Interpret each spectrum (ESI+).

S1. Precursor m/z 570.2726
strong (>30%): 105.0332 [C7H5O+] 283.1684 [C19H23O2+] 311.1637 [C20H23O3+] 329.1744 [C20H25O4+] 431.2055 [C24H31O7+] 493.2204 [C29H33O7+ loss of C2H7NO2]
medium (5-30%): 241.1217 [C16H17O2+] 255.1376 [C17H19O2+] 265.1597 [C19H21O+] 291.1211 [C16H19O5+] 301.1788 [C19H25O3+] 371.1833 [C22H27O5+] 432.2087 494.2234
Identity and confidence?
Ion C31H40NO9+, likely [M+NH4]+ of C31H36O9; structure open. Class: Prenol lipids. Elutes at 4.0 min.

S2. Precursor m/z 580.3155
strong (>30%): 267.1742 [C19H23O+] 285.1849 [C19H25O2+] 295.1690 313.1794 [C20H25O3+] 503.2635 [C28H39O8+ loss of C2H7NO2] 504.2658
medium (5-30%): 161.0966 [C11H13O+] 225.1269 [C16H17O+] 277.1576 [C20H21O+] 296.1719 314.1819 331.1901 [C20H27O4+] 355.1902 [C22H27O4+] 373.1987 [C22H29O5+]
Best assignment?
Ion C30H46NO10+, likely [M+NH4]+ of C30H42O10; structure open. Class: Prenol lipids. Elutes at 3.9 min.

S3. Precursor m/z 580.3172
strong (>30%): 267.1748 [C19H23O+] 295.1693 313.1801 [C20H25O3+] 503.2642 [C28H39O8+ loss of C2H7NO2]
medium (5-30%): 161.0960 [C11H13O+] 225.1276 [C16H17O+] 277.1587 [C20H21O+] 285.1848 [C19H25O2+] 296.1726 314.1823 331.1898 [C20H27O4+] 355.1900 [C22H27O4+] 373.2001 [C22H29O5+] 504.2665
Best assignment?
Ion C30H46NO10+, likely [M+NH4]+ of C30H42O10; structure open. Class: Prenol lipids. Elutes at 4.3 min.

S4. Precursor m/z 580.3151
strong (>30%): 267.1742 [C19H23O+] 285.1843 [C19H25O2+] 295.1689 313.1797 [C20H25O3+] 503.2619 [C28H39O8+ loss of C2H7NO2] 504.2650
medium (5-30%): 161.0961 [C11H13O+] 225.1270 [C16H17O+] 229.1586 [C16H21O+] 277.1581 [C20H21O+] 314.1831 331.1896 [C20H27O4+] 355.1894 [C22H27O4+] 373.1996 [C22H29O5+]
Annotation?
Ion C30H46NO10+, likely [M+NH4]+ of C30H42O10; structure open. Class: Prenol lipids. Elutes at 4.1 min.

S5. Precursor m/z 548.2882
strong (>30%): 83.0480 [C5H7O+] 131.0484 [C9H7O+] 283.1688 [C19H23O2+] 311.1635 [C20H23O3+] 329.1744 [C20H25O4+] 431.2052 [C24H31O7+] 471.2360 [C27H35O7+ loss of C2H7NO2]
medium (5-30%): 255.1382 [C17H19O2+] 265.1597 [C19H21O+] 291.1215 [C16H19O5+] 293.1510 [C20H21O2+] 371.1864 [C22H27O5+] 432.2094 472.2390
Annotation?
Ion C29H42NO9+, likely [M+NH4]+ of C29H38O9; structure open. Elutes at 4.2 min.
Candidates for C29H38O9 [M+NH4]+, with the chance of each: CC=C(C)C(=O)OC1C(OC(C)=O)C(C)=CC23OC2(CC(C)C3=O)C(=O)C(C)C(OC(C)=O)C2C1C2(C)C 0.14 | other 0.86

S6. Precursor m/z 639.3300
strong (>30%): 88.0745 [C4H10NO+] 295.1626 313.1821 373.1982
medium (5-30%): 131.0472 [C9H7O+] 147.0775 [C5H11N2O3+] 207.1058 255.1385 [C17H19O2+] 267.1754 [C19H23O+] 277.1604 [C20H21O+] 517.2695 [C31H37N2O5+] 577.1740 579.1820 597.2609
Which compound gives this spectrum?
Ion formula C35H47N2O9+; adduct and structure open. This ion alone may not settle the call. Elutes at 4.4 min.

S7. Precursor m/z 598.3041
strong (>30%): 131.0488 [C9H7O+] 433.2205
medium (5-30%): 132.0527 177.0904 [C11H13O2+] 267.1744 [C19H23O+] 285.1854 [C19H25O2+] 295.1698 313.1804 [C20H25O3+] 331.1884 [C20H27O4+] 373.2011 [C22H29O5+] 434.2255 521.2519 [C31H37O7+ loss of C2H7NO2] 522.2538 563.2628 [C33H39O8+ loss of H2O + NH3]
Annotation?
Ion C33H44NO9+, likely [M+NH4]+ of C33H40O9; structure open. Elutes at 4.0 min.

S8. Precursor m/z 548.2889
strong (>30%): 83.0486 [C5H7O+] 283.1687 [C19H23O2+] 311.1628 [C20H23O3+] 329.1735 [C20H25O4+] 431.2056 [C24H31O7+] 471.2361 [C27H35O7+ loss of C2H7NO2]
medium (5-30%): 88.0748 255.1353 [C17H19O2+] 265.1577 [C19H21O+] 291.1265 293.1546 [C20H21O2+] 312.1651 432.2092 472.2386
What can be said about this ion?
Ion formula C29H42NO9+; adduct and structure open. Elutes at 3.9 min.

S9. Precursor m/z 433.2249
strong (>30%): 313.1790 [C20H25O3+] 373.2003 [C22H29O5+ loss of C2H4O2]
medium (5-30%): 227.1432 [C16H19O+] 255.1371 [C17H19O2+] 267.1736 [C19H23O+] 285.1845 [C19H25O2+] 295.1681 314.1819 331.1908 [C20H27O4+] 374.2031
weak (<5%): 161.0957 185.1331 [C14H17+] 229.1604
What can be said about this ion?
Ion C24H33O7+, likely [M+H]+ of C24H32O7; structure open. Elutes at 4.6 min.

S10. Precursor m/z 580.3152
strong (>30%): 267.1740 [C19H23O+] 285.1844 [C19H25O2+] 295.1689 313.1792 [C20H25O3+] 503.2629 [C28H39O8+ loss of C2H7NO2] 504.2643
medium (5-30%): 161.0956 [C11H13O+] 225.1275 [C16H17O+] 229.1580 [C16H21O+] 277.1578 [C20H21O+] 314.1827 331.1900 [C20H27O4+] 355.1892 [C22H27O4+] 373.2004 [C22H29O5+]
What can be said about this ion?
Ion C30H46NO10+, likely [M+NH4]+ of C30H42O10; structure open. Class: Prenol lipids. Elutes at 4.1 min.

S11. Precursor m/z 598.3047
strong (>30%): 131.0496 [C9H7O+] 373.2008 [C22H29O5+] 563.2628 [C33H39O8+ loss of H2O + NH3]
medium (5-30%): 132.0523 227.1432 [C16H19O+] 229.1590 [C16H21O+] 255.1378 [C17H19O2+] 267.1739 [C19H23O+] 285.1851 [C19H25O2+] 295.1683 313.1800 [C20H25O3+] 314.1819 374.2029 564.2657
What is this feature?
Ion C33H44NO9+, likely [M+NH4]+ of C33H40O9; structure open. Elutes at 4.2 min.

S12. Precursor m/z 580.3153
strong (>30%): 131.0485 [C9H7O+] 267.1740 [C19H23O+] 285.1843 [C19H25O2+] 295.1685 313.1794 [C20H25O3+] 503.2614 [C28H39O8+ loss of C2H7NO2]
medium (5-30%): 225.1279 [C16H17O+] 277.1572 [C20H21O+] 296.1712 314.1823 331.1898 [C20H27O4+] 355.1886 [C22H27O4+] 373.1990 [C22H29O5+] 504.2655
What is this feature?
Ion C30H46NO10+, likely [M+NH4]+ of C30H42O10; structure open. Class: Prenol lipids. Elutes at 4.6 min.

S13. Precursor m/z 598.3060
strong (>30%): 131.0502 [C9H7O+] 563.2640 [C33H39O8+ loss of H2O + NH3]
medium (5-30%): 132.0525 229.1585 [C16H21O+] 255.1380 [C17H19O2+] 267.1743 [C19H23O+] 285.1850 [C19H25O2+] 295.1691 313.1800 [C20H25O3+] 314.1827 373.2009 [C22H29O5+] 374.2040 537.2448 [C31H37O8+ loss of C2H7NO] 564.2665
What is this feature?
Ion C33H44NO9+, likely [M+NH4]+ of C33H40O9; structure open. Elutes at 4.5 min.

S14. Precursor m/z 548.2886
strong (>30%): 131.0488 [C9H7O+] 283.1693 [C19H23O2+] 311.1638 [C20H23O3+] 329.1770 431.2051 [C24H31O7+] 471.2374 [C27H35O7+ loss of C2H7NO2] 472.2385
medium (5-30%): 83.0480 [C5H7O+] 265.1569 [C19H21O+] 291.1208 [C16H19O5+] 293.1521 [C20H21O2+] 297.1823 [C20H25O2+] 312.1667 432.2092
Best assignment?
Ion C29H42NO9+, likely [M+NH4]+ of C29H38O9; structure open. Elutes at 3.9 min.
Candidates for C29H38O9 [M+NH4]+, with the chance of each: CC=C(C)C(=O)OC1C(OC(C)=O)C(C)=CC23OC2(CC(C)C3=O)C(=O)C(C)C(OC(C)=O)C2C1C2(C)C 0.14 | other 0.86

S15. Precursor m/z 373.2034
strong (>30%): 255.1364 [C17H19O2+] 313.1794 [C20H25O3+ loss of C2H4O2] 373.2003 [C22H29O5+ (precursor)]
medium (5-30%): 161.0960 [C11H13O+] 185.1323 [C14H17+] 209.1341 [C16H17+] 211.1485 [C16H19+] 227.1434 [C16H19O+] 228.1479 229.1586 [C16H21O+] 267.1737 [C19H23O+] 285.1851 [C19H25O2+ loss of C3H4O3] 295.1693 314.1827
Which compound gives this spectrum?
Ion formula C22H29O5+; adduct and structure open. Elutes at 4.4 min.

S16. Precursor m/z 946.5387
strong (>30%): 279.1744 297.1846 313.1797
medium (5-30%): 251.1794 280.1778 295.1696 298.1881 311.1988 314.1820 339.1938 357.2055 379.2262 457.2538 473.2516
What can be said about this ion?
Not annotated. Elutes at 4.0 min.

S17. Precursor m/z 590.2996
strong (>30%): 265.1579 [C19H21O+] 293.1541 [C20H21O2+] 311.1637 [C20H23O3+] 353.1733 [C22H25O4+]
medium (5-30%): 83.0490 [C5H7O+] 158.0003 223.1105 [C16H15O+] 237.1661 247.1476 [C19H19+] 275.1427 [C20H19O+] 294.1560 312.1671 354.1781 393.2057 [C25H29O4+]
Best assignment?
Ion C31H44NO10+, likely [M+NH4]+ of C31H40O10; structure open. Class: Prenol lipids. Elutes at 4.0 min.

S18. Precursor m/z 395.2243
strong (>30%): 83.0485 [C5H7O+] 229.0864 [C14H13O3+] 295.1689
medium (5-30%): 84.0517 230.0887 267.1749 [C19H23O+] 277.1566 [C20H21O+] 296.1747 311.1264 [C19H19O4+ loss of C6H12] 313.1792 [C20H25O3+ loss of C5H6O] 377.2098 [C25H29O3+ loss of H2O] 395.2215 [C25H31O4+ (precursor)]
weak (<5%): 239.1047 [C16H15O2+] 253.1232 [C17H17O2+]
What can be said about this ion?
Ion formula C25H31O4+; adduct and structure open. Elutes at 3.8 min.

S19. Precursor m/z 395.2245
strong (>30%): 83.0485 [C5H7O+] 229.0850 [C14H13O3+] 295.1685 395.2206 [C25H31O4+ (precursor)]
medium (5-30%): 84.0516 139.1115 [C9H15O+] 230.0932 253.1227 [C17H17O2+] 267.1746 [C19H23O+] 277.1579 [C20H21O+] 296.1695 311.1269 [C19H19O4+ loss of C6H12] 313.1793 [C20H25O3+ loss of C5H6O] 377.2123 [C25H29O3+ loss of H2O]
Identity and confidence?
Ion formula C25H31O4+; adduct and structure open. Elutes at 3.9 min.

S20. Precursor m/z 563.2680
strong (>30%): 131.0496 [C9H7O+]
medium (5-30%): 103.0537 [C8H7+] 132.0523 229.1585 [C16H21O+] 267.1742 [C19H23O+] 285.1843 [C19H25O2+] 295.1689 313.1794 [C20H25O3+] 563.2618 [C33H39O8+ (precursor)]
weak (<5%): 201.1275 [C14H17O+] 229.1217 [C15H17O2+] 239.1431 249.1632 277.1585
Annotation?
Ion formula C33H39O8+; adduct and structure open. Elutes at 4.4 min.

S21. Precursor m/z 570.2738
strong (>30%): 105.0331 [C7H5O+] 283.1690 [C19H23O2+] 311.1637 [C20H23O3+] 329.1740 [C20H25O4+] 431.2056 [C24H31O7+] 493.2206 [C29H33O7+ loss of C2H7NO2]
medium (5-30%): 241.1225 [C16H17O2+] 255.1381 [C17H19O2+] 291.1227 [C16H19O5+] 301.1786 [C19H25O3+] 312.1673 371.1843 [C22H27O5+] 432.2076 494.2231
What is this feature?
Ion C31H40NO9+, likely [M+NH4]+ of C31H36O9; structure open. Class: Prenol lipids. Elutes at 4.3 min.

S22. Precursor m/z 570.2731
strong (>30%): 105.0330 [C7H5O+] 283.1685 [C19H23O2+] 311.1632 [C20H23O3+] 329.1745 [C20H25O4+] 431.2043 [C24H31O7+] 493.2195 [C29H33O7+ loss of C2H7NO2]
medium (5-30%): 241.1219 [C16H17O2+] 255.1375 [C17H19O2+] 265.1586 [C19H21O+] 291.1225 [C16H19O5+] 301.1794 [C19H25O3+] 371.1837 [C22H27O5+] 432.2095 494.2238
Best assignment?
Ion C31H40NO9+, likely [M+NH4]+ of C31H36O9; structure open. Class: Prenol lipids. Elutes at 4.2 min.

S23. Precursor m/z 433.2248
strong (>30%): 313.1788 [C20H25O3+] 373.1994 [C22H29O5+ loss of C2H4O2]
medium (5-30%): 185.1329 [C14H17+] 227.1425 [C16H19O+] 255.1376 [C17H19O2+] 267.1716 [C19H23O+] 285.1818 [C19H25O2+] 295.1697 314.1808 331.1881 [C20H27O4+] 374.2027
weak (<5%): 161.0979 229.1584 [C16H21O+] 237.1276
What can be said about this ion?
Ion C24H33O7+, likely [M+H]+ of C24H32O7; structure open. Elutes at 4.3 min.

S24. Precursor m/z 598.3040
strong (>30%): 131.0486 [C9H7O+] 433.2207 [C24H33O7+]
medium (5-30%): 132.0530 229.1570 [C16H21O+] 249.1639 [C19H21+] 267.1735 [C19H23O+] 285.1820 [C19H25O2+] 295.1700 313.1797 [C20H25O3+] 373.1995 [C22H29O5+] 434.2218 521.2493 [C31H37O7+ loss of C2H7NO2] 522.2569 563.2610 [C33H39O8+ loss of H2O + NH3]
What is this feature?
Ion C33H44NO9+, likely [M+NH4]+ of C33H40O9; structure open. Elutes at 3.9 min.

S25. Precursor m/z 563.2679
strong (>30%): 131.0495 [C9H7O+]
medium (5-30%): 132.0526 267.1740 [C19H23O+] 285.1846 [C19H25O2+] 295.1689 313.1800 [C20H25O3+] 563.2614 [C33H39O8+ (precursor)]
weak (<5%): 103.0540 [C8H7+] 201.1274 229.1221 [C15H17O2+] 229.1584 [C16H21O+] 239.1424 249.1630 277.1573
What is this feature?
Ion formula C33H39O8+; adduct and structure open. Elutes at 4.4 min.

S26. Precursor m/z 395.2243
strong (>30%): 83.0486 [C5H7O+] 229.0856 [C14H13O3+] 395.2198 [C25H31O4+ (precursor)]
medium (5-30%): 84.0528 225.1262 [C16H17O+] 253.1219 [C17H17O2+] 267.1754 [C19H23O+] 277.1575 [C20H21O+] 295.1680 296.1728 311.1251 [C19H19O4+ loss of C6H12] 313.1790 [C20H25O3+ loss of C5H6O] 377.2096 [C25H29O3+ loss of H2O]
weak (<5%): 314.1819
Identity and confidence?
Ion formula C25H31O4+; adduct and structure open. Elutes at 4.1 min.

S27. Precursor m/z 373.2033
strong (>30%): 255.1395 [C17H19O2+] 313.1792 [C20H25O3+ loss of C2H4O2] 373.1990 [C22H29O5+ (precursor)]
medium (5-30%): 157.0999 [C12H13+] 159.1196 185.1318 [C14H17+] 227.1432 [C16H19O+] 228.1503 229.1585 [C16H21O+] 256.1443 267.1752 [C19H23O+] 285.1846 [C19H25O2+ loss of C3H4O3] 295.1678 314.1824
Which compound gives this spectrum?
Ion formula C22H29O5+; adduct and structure open. Elutes at 4.4 min.

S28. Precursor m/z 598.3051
strong (>30%): 131.0499 [C9H7O+]
medium (5-30%): 132.0526 229.1584 [C16H21O+] 255.1379 [C17H19O2+] 267.1746 [C19H23O+] 285.1850 [C19H25O2+] 295.1694 313.1797 [C20H25O3+] 314.1827 331.1896 [C20H27O4+] 373.2004 [C22H29O5+] 374.2037 563.2627 [C33H39O8+ loss of H2O + NH3] 564.2668
Which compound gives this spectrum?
Ion C33H44NO9+, likely [M+NH4]+ of C33H40O9; structure open. Elutes at 4.2 min.

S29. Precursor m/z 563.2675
strong (>30%): 131.0493 [C9H7O+]
medium (5-30%): 132.0522 229.1581 [C16H21O+] 267.1746 [C19H23O+] 285.1844 [C19H25O2+] 295.1683 313.1791 [C20H25O3+] 563.2620 [C33H39O8+ (precursor)]
weak (<5%): 88.0750 103.0539 [C8H7+] 229.1222 239.1421
What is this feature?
Ion formula C33H39O8+; adduct and structure open. Elutes at 4.2 min.

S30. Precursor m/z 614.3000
strong (>30%): 105.0333 [C7H5O+] 267.1742 [C19H23O+] 295.1687 313.1795 [C20H25O3+] 537.2470 [C31H37O8+ loss of C2H7NO2]
medium (5-30%): 106.0360 161.0959 [C11H13O+] 225.1279 [C16H17O+] 277.1580 [C20H21O+] 285.1844 [C19H25O2+] 296.1727 355.1887 [C22H27O4+] 373.2006 [C22H29O5+] 538.2504
Which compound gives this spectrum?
Ion C33H44NO10+, likely [M+NH4]+ of C33H40O10; structure open. Elutes at 4.4 min.

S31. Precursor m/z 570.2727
strong (>30%): 105.0331 [C7H5O+] 283.1676 [C19H23O2+] 311.1636 [C20H23O3+] 329.1740 [C20H25O4+] 431.2061 [C24H31O7+] 493.2198 [C29H33O7+ loss of C2H7NO2]
medium (5-30%): 241.1223 [C16H17O2+] 255.1377 [C17H19O2+] 265.1589 [C19H21O+] 291.1231 [C16H19O5+] 293.1541 [C20H21O2+] 301.1806 [C19H25O3+] 432.2085 494.2269
What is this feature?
Ion C31H40NO9+, likely [M+NH4]+ of C31H36O9; structure open. Class: Prenol lipids. Elutes at 3.9 min.

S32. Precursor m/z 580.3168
strong (>30%): 267.1747 [C19H23O+] 285.1850 [C19H25O2+] 295.1697 313.1800 [C20H25O3+] 503.2635 [C28H39O8+ loss of C2H7NO2]
medium (5-30%): 161.0964 [C11H13O+] 225.1278 [C16H17O+] 229.1592 [C16H21O+] 277.1582 [C20H21O+] 314.1833 331.1893 [C20H27O4+] 355.1891 [C22H27O4+] 373.1997 [C22H29O5+] 504.2661
Annotation?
Ion C30H46NO10+, likely [M+NH4]+ of C30H42O10; structure open. Class: Prenol lipids. Elutes at 4.3 min.

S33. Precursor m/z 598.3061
strong (>30%): 131.0501 [C9H7O+] 563.2633 [C33H39O8+ loss of H2O + NH3]
medium (5-30%): 132.0524 229.1582 [C16H21O+] 267.1745 [C19H23O+] 285.1844 [C19H25O2+] 295.1689 313.1797 [C20H25O3+] 314.1825 373.2007 [C22H29O5+] 374.2032 564.2658
weak (<5%): 227.1431 [C16H19O+] 255.1376 [C17H19O2+]
Which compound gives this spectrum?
Ion C33H44NO9+, likely [M+NH4]+ of C33H40O9; structure open. Elutes at 4.5 min.

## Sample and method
Organism or sample type: Euphorbia abdelkuri
Acquired on: Maxis II q-TOF
Preparation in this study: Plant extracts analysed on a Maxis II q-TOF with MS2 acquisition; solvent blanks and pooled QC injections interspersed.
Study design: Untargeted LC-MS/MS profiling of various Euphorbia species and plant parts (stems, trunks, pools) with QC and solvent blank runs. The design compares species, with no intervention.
Title: Various plant parts
Accession: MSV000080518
